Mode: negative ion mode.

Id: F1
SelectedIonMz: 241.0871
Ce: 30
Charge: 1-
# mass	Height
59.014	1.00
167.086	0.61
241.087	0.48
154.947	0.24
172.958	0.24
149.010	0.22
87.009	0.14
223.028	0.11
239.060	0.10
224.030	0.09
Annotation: Ion formula C15H13O3-; adduct and structure open. Estimated probability 0.93. Retention time: 0.8 min.
Peak assignments: 241.087 = C15H13O3- (precursor); 167.086 = C13H11- loss of C2H2O3; 87.009 = C3H3O3-; 59.014 = C2H3O2-

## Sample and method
Organism or sample type: Homo sapiens
Instrument: Thermo Q Exactive Orbitrap
Study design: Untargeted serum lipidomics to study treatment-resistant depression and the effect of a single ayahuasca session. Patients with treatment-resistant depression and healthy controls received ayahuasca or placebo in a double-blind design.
Clinical group: treatment-resistant depression
Material: blood serum
Run details: treatment: D; sample source: Blood serum; chromatography: Reversed phase; ACQUITY UPLC BEH C18 (50 x 2.1 mm, 1.7 µm)
Project: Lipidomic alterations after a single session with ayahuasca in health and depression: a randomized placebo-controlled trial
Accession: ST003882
